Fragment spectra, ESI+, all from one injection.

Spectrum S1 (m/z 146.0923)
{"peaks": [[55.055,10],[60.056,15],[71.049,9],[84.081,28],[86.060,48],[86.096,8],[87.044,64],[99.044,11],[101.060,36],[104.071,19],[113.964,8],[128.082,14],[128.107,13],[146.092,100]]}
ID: Fragments: 128.082 C5H10N3O+, 104.071 C4H10NO2+, 87.044 C4H7O2+, 86.060 C4H8NO+, 71.049 C4H7O+, 55.055 C4H7+. Likely formula C5H11N3O2 ([M+H]+, ion C5H12N3O2+). (p = 0.95). It comes off at 0.4 min.
Chance of each structure for C5H11N3O2 [M+H]+: 4-guanidinobutanoic acid, NC(N)=NCCCC(=O)O, p=0.14; 4-(hydrazinylmethylideneamino)butanoic acid, NN=CNCCCC(=O)O, p=0.10; not listed, p=0.76

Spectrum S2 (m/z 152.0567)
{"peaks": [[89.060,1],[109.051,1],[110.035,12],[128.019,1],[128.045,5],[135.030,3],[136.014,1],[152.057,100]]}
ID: Ion formula C5H6N5O+; adduct and structure open. Class: Imidazopyrimidines. (p = 1.00). It comes off at 0.4 min.

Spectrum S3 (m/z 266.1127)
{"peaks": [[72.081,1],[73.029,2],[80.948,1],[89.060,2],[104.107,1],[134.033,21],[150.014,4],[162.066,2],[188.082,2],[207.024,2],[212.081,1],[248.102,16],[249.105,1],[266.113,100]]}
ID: Tentative composition C12H16N3O4+. Another ion of the same compound would help confirm this. (p = 0.53). It comes off at 0.3 min.

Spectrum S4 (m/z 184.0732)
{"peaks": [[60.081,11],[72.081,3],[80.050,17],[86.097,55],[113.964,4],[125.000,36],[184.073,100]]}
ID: Assigned ions: 125.000 C2H6O4P+, 86.097 C5H12N+. [M]+ of Phosphocholine (C5H15NO4P); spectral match. C[N+](C)(C)CCOP(=O)(O)O Isomers are not excluded. Belongs to Organonitrogen compounds. It comes off at 0.3 min.

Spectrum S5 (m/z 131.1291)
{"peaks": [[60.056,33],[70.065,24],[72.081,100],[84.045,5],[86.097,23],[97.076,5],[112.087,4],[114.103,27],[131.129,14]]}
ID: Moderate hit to Agmatine, N=C(N)NCCCCN; C5H14N4 as [M+H]+. The formula is firmer than the structure. Belongs to Organic nitrogen compounds / Organonitrogen compounds. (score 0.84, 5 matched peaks). It comes off at 0.3 min.

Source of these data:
Source given for the study: environmental samples
Mass spectrometer: Q Exactive
Preparation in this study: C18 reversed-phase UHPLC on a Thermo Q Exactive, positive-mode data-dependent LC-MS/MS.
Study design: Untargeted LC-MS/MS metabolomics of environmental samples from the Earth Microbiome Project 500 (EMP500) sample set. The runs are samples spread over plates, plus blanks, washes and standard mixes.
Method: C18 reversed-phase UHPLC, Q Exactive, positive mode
Dataset: EMP 500 Metabolomics
Keywords: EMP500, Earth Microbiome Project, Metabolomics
